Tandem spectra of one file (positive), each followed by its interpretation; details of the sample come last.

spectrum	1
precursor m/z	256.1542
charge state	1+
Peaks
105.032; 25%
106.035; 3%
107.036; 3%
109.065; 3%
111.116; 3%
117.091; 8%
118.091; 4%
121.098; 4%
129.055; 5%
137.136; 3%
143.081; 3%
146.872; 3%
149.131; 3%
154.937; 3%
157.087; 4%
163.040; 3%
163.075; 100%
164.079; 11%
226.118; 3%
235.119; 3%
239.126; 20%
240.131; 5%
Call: Likely formula C13H18O4 ([M+NH4]+, ion C13H22NO4+). Confidence 0.93. RT 4.1 min.
Peaks:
- 239.126 C13H19O4+ loss of NH3
- 163.075 C10H11O2+ loss of C3H11NO2
- 129.055 C6H9O3+
- 117.091 C6H13O2+
- 105.032 C7H5O+

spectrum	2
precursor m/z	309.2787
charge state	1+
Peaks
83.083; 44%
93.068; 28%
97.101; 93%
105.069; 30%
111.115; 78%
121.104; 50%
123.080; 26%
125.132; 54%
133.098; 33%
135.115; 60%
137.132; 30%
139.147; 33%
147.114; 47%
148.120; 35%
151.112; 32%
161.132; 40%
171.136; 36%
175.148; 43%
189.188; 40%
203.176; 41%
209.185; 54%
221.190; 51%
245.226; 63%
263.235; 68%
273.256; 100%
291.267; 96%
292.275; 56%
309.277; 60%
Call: Ion formula C20H37O2+; adduct and structure open. Confidence 0.99. RT 8.0 min.
Peaks:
- 309.277 C20H37O2+ precursor
- 291.267 C20H35O+ loss of H2O
- 273.256 C20H33+ loss of 2 H2O
- 263.235 C18H31O+ loss of C2H6O
- 245.226 C18H29+ loss of C2H8O2
- 221.190 C15H25O+ loss of C5H12O
- 161.132 C12H17+
- 151.112 C10H15O+
- 139.147 C10H19+
- 137.132 C10H17+
- 125.132 C9H17+
- 123.080 C8H11O+
- 105.069 C8H9+
- 97.101 C7H13+

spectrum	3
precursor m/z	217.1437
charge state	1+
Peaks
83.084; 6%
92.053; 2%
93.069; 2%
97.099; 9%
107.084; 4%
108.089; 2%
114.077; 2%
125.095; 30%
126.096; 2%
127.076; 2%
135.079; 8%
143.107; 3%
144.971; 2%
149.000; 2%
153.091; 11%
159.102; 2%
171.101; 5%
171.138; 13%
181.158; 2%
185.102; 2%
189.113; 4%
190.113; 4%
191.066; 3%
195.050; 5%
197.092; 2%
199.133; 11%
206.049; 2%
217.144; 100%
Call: Likely formula C11H20O4 ([M+H]+, ion C11H21O4+). Confidence 0.92. RT 4.4 min.
Structure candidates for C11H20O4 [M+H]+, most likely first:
- azelaic acid monoethyl ester, CCOC(=O)CCCCCCCC(=O)O: 54%
- Undecanedioic acid, O=C(O)CCCCCCCCCC(=O)O: 3%
- other: 43%
Peaks:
- 217.144 C11H21O4+ precursor
- 199.133 C11H19O3+ loss of H2O
- 171.138 C10H19O2+ loss of CH2O2
- 171.101 C9H15O3+ loss of C2H6O
- 153.091 C9H13O2+ loss of C2H8O2
- 143.107 C8H15O2+ loss of C3H6O2
- 135.079 C9H11O+ loss of C2H10O3
- 127.076 C7H11O2+ loss of C4H10O2
- 125.095 C8H13O+ loss of C3H8O3
- 93.069 C7H9+
- 83.084 C6H11+

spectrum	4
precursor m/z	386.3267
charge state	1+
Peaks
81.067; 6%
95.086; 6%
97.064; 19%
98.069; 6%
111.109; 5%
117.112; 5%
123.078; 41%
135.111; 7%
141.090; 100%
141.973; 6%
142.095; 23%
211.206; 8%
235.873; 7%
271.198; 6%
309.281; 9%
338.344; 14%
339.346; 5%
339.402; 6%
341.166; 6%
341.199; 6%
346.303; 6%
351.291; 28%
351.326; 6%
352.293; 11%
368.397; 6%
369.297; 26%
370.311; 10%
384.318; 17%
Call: Ion formula C22H44NO4+; adduct and structure open. Confidence 0.92. RT 7.9 min.
Peaks:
- 369.297 C22H41O4+ loss of NH3
- 211.206 C14H27O+
- 141.090 C8H13O2+
- 97.064 C6H9O+
- 95.086 C7H11+

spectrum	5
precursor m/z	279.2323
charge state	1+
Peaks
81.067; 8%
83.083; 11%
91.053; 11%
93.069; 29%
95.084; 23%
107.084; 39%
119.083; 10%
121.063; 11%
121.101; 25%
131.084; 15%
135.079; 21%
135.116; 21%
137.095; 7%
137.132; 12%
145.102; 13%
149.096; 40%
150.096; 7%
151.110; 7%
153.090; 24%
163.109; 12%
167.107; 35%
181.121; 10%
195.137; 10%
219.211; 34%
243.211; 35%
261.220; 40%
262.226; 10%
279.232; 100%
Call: Ion formula C18H31O2+; adduct and structure open. Confidence 1.00. RT 7.3 min.
Peaks:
- 279.232 C18H31O2+ precursor
- 261.220 C18H29O+ loss of H2O
- 243.211 C18H27+ loss of 2 H2O
- 219.211 C16H27+ loss of C2H4O2
- 195.137 C12H19O2+ loss of C6H12
- 181.121 C11H17O2+ loss of C7H14
- 153.090 C9H13O2+
- 149.096 C10H13O+
- 137.132 C10H17+
- 137.095 C9H13O+
- 135.116 C10H15+
- 135.079 C9H11O+
- 131.084 C10H11+
- 121.101 C9H13+
- 95.084 C7H11+
- 93.069 C7H9+
- 91.053 C7H7+

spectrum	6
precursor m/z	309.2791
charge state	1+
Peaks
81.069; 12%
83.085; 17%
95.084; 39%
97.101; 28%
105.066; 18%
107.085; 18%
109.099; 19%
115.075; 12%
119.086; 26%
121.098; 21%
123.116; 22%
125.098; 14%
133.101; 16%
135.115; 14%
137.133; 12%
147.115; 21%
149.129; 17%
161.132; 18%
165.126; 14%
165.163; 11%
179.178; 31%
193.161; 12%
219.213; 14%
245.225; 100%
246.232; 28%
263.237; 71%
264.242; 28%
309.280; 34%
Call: Ion formula C20H37O2+; adduct and structure open. Likely class: Fatty Acyls. Confidence 1.00. RT 7.4 min.
Peaks:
- 309.280 C20H37O2+ precursor
- 263.237 C18H31O+ loss of C2H6O
- 245.225 C18H29+ loss of C2H8O2
- 179.178 C13H23+
- 165.163 C12H21+
- 161.132 C12H17+
- 147.115 C11H15+
- 133.101 C10H13+
- 123.116 C9H15+
- 119.086 C9H11+
- 115.075 C6H11O2+
- 107.085 C8H11+
- 97.101 C7H13+
- 83.085 C6H11+
- 81.069 C6H9+

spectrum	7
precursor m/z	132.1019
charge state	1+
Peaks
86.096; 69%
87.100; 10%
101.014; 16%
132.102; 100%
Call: Likely formula C6H13NO2 ([M+H]+, ion C6H14NO2+). Confidence 0.96. RT 9.8 min.
Structure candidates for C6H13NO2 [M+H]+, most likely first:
- Isoleucine, CCC(C)C(N)C(=O)O: 26%
- Leucine, CC(C)CC(N)C(=O)O: 5%
- other: 69%
Peaks:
- 132.102 C6H14NO2+ precursor
- 86.096 C5H12N+ loss of CH2O2

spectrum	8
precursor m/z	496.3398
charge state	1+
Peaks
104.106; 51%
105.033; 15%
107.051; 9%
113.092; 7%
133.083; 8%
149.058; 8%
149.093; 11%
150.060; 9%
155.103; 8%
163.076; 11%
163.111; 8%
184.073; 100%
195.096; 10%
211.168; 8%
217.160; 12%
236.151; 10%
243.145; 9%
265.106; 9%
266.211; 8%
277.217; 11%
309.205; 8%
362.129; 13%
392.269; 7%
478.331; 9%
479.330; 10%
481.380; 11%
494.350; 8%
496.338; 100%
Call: Lipid: LPC 16:0 (C24H50NO7P, [M+H]+). RT 6.1 min.
Peaks:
- 496.338 C24H51NO7P+ precursor
- 266.211 C16H28NO2+
- 211.168 C13H23O2+
- 184.073 C5H15NO4P+
- 163.111 C11H15O+
- 149.058 C9H9O2+
- 105.033 C7H5O+
- 104.106 C5H14NO+

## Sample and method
Organism: Homo sapiens
Acquired on: maXis
Preparation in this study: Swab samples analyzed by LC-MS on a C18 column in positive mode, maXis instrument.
Method: C18 column, positive mode, maXis
Material: skin swab, ear
Data set: Surferbiome London
MassIVE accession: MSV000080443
